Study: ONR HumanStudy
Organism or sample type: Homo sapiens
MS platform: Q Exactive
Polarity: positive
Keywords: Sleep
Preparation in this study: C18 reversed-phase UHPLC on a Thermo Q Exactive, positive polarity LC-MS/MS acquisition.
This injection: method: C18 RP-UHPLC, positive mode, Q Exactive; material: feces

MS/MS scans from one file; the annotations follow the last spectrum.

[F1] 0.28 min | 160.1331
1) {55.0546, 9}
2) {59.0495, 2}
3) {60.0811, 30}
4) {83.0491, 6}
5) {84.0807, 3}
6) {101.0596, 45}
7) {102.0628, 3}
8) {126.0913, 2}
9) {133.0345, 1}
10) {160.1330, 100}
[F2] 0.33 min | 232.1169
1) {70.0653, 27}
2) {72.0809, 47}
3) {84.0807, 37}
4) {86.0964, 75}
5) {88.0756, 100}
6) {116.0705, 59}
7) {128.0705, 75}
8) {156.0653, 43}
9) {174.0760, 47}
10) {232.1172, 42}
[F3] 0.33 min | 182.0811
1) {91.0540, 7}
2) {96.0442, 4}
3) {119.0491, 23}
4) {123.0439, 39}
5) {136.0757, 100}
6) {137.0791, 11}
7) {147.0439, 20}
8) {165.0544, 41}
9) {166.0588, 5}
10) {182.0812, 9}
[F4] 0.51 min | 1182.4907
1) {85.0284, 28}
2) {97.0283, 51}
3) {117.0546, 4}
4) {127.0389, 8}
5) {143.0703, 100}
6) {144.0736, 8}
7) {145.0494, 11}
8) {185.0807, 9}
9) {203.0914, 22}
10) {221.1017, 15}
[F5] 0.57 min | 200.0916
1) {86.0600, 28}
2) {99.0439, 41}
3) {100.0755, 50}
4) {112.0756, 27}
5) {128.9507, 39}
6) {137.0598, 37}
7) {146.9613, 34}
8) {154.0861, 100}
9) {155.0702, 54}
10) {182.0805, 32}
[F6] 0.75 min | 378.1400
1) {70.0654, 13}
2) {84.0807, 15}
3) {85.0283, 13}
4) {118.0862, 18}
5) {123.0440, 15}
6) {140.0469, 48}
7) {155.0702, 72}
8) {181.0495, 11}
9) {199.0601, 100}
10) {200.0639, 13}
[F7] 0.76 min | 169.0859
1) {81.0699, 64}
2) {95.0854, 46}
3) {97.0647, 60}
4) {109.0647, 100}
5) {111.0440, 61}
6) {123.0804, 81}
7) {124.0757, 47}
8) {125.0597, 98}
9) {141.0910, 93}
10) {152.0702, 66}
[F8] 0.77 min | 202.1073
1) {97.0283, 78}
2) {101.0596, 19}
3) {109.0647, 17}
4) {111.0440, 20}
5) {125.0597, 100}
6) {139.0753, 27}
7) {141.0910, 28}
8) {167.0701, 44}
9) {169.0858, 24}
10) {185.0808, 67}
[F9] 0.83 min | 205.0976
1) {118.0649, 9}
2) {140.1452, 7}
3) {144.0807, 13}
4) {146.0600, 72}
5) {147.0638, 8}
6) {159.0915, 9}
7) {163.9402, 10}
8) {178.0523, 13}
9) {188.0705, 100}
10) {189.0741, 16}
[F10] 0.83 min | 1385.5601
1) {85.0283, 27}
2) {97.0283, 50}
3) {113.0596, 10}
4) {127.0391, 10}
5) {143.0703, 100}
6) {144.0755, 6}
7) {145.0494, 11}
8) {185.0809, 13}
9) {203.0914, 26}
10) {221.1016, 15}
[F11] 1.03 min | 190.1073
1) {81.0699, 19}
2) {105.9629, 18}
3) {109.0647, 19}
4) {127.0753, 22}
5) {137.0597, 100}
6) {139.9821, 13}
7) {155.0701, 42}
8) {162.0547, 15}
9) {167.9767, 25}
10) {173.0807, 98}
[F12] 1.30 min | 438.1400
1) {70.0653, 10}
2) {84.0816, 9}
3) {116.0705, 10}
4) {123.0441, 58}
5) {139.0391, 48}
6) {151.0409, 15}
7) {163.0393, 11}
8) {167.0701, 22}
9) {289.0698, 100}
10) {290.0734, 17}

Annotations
F1 (160.1331): Ion formula C8H18NO2+; adduct and structure open.
Fragment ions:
  55.0546 C4H7+ (loss of C4H11NO2)
  60.0811 C3H10N+ (loss of C5H8O2)
  83.0491 C5H7O+ (loss of C3H11NO)
  84.0807 C5H10N+ (loss of C3H8O2)
  101.0596 C5H9O2+ (loss of C3H9N)
  126.0913 C7H12NO+ (loss of CH6O)
  160.1330 C8H18NO2+ precursor
F2 (232.1169): Ion formula C10H18NO5+; adduct and structure open.
Fragment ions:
  70.0653 C4H8N+ (loss of C6H10O5)
  72.0809 C4H10N+ (loss of C6H8O5)
  84.0807 C5H10N+ (loss of C5H8O5)
  86.0964 C5H12N+ (loss of C5H6O5)
  88.0756 C4H10NO+ (loss of C6H8O4)
  116.0705 C5H10NO2+ (loss of C5H8O3)
  128.0705 C6H10NO2+ (loss of C4H8O3)
  156.0653 C7H10NO3+ (loss of C3H8O2)
  174.0760 C7H12NO4+ (loss of C3H6O)
  232.1172 C10H18NO5+ precursor
F3 (182.0811): Level 2: Tyrosine | C9H11NO3 | [M+H]+ | NC(Cc1ccc(O)cc1)C(=O)O. (Carboxylic acids and derivatives).
Fragment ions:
  91.0540 C7H7+ (loss of C2H5NO3)
  119.0491 C8H7O+ (loss of CH5NO2)
  123.0439 C7H7O2+ (loss of C2H5NO)
  136.0757 C8H10NO+ (loss of CH2O2)
  147.0439 C9H7O2+ (loss of H2O + NH3)
  165.0544 C9H9O3+ (loss of NH3)
  182.0812 C9H12NO3+ precursor
F4 (1182.4907): Unknown.
F5 (200.0916): C9H14NO4+; most likely C9H13NO4 as [M+H]+. No structure assigned.
Fragment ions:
  86.0600 C4H8NO+ (loss of C5H6O3)
  99.0439 C5H7O2+ (loss of C4H7NO2)
  100.0755 C5H10NO+ (loss of C4H4O3)
  112.0756 C6H10NO+ (loss of C3H4O3)
  137.0598 C8H9O2+ (loss of CH5NO2)
  154.0861 C8H12NO2+ (loss of CH2O2)
  155.0702 C8H11O3+ (loss of CH3NO)
  182.0805 C9H12NO3+ (loss of H2O)
F6 (378.1400): [M+NH4]+ of C15H20O10: Glucosyringic acid, COc1cc(C(=O)O)cc(OC)c1OC1OC(CO)C(O)C(O)C1O, or an isomer much like it. Likely class: Tannins.
Fragment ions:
  85.0283 C4H5O2+
  123.0440 C7H7O2+
  140.0469 C7H8O3+•
  155.0702 C8H11O3+
  181.0495 C9H9O4+ (loss of C6H15NO6)
  199.0601 C9H11O5+ (loss of C6H13NO5)
Ranked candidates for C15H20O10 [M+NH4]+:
  Glucosyringic acid, COc1cc(C(=O)O)cc(OC)c1OC1OC(CO)C(O)C(O)C1O, p=0.39
  Benzoic acid + 1O, 2MeO, O-Hex, COc1cc(C(=O)OC2OC(CO)C(O)C(O)C2O)cc(OC)c1O, p=0.12
  something else, p=0.49
F7 (169.0859): Precursor ion composition C9H13O3+; no structure assigned. Co-elutes with F8, which gives this ion as a fragment: possibly formed in the source.
Fragment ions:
  81.0699 C6H9+ (loss of C3H4O3)
  95.0854 C7H11+ (loss of C2H2O3)
  97.0647 C6H9O+ (loss of C3H4O2)
  109.0647 C7H9O+ (loss of C2H4O2)
  111.0440 C6H7O2+ (loss of C3H6O)
  125.0597 C7H9O2+ (loss of C2H4O)
  141.0910 C8H13O2+ (loss of CO)
F8 (202.1073): Ion formula C9H16NO4+; adduct and structure open.
Fragment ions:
  97.0283 C5H5O2+ (loss of C4H11NO2)
  101.0596 C5H9O2+ (loss of C4H7NO2)
  109.0647 C7H9O+ (loss of C2H7NO3)
  111.0440 C6H7O2+ (loss of C3H9NO2)
  125.0597 C7H9O2+ (loss of C2H7NO2)
  139.0753 C8H11O2+ (loss of CH5NO2)
  141.0910 C8H13O2+ (loss of CH3NO2)
  167.0701 C9H11O3+ (loss of H2O + NH3)
  185.0808 C9H13O4+ (loss of NH3)
F9 (205.0976): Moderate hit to Tryptophan, NC(Cc1c[nH]c2ccccc12)C(=O)O; C11H12N2O2 as [M+H]+. The formula is firmer than the structure. Could also be O=C(O)CNCc1c[nH]c2ccccc12. Belongs to Indoles and derivatives.
Fragment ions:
  118.0649 C8H8N+ (loss of C3H5NO2)
  144.0807 C10H10N+ (loss of CH3NO2)
  146.0600 C9H8NO+ (loss of C2H5NO)
  159.0915 C10H11N2+ (loss of CH2O2)
  188.0705 C11H10NO2+ (loss of NH3)
F10 (1385.5601): Unassigned.
F11 (190.1073): C8H16NO4+; most likely C8H12O4 as [M+NH4]+. No structure assigned.
Fragment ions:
  81.0699 C6H9+ (loss of C2H7NO4)
  109.0647 C7H9O+ (loss of CH7NO3)
  127.0753 C7H11O2+ (loss of CH5NO2)
  137.0597 C8H9O2+ (loss of 2 H2O + NH3)
  155.0701 C8H11O3+ (loss of H2O + NH3)
  173.0807 C8H13O4+ (loss of NH3)
F12 (438.1400): C20H24NO10+; most likely C20H20O10 as [M+NH4]+. No structure assigned.
Fragment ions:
  123.0441 C7H7O2+
  139.0391 C7H7O3+
  163.0393 C9H7O3+
  167.0701 C9H11O3+
  289.0698 C15H13O6+ (loss of C5H11NO4)
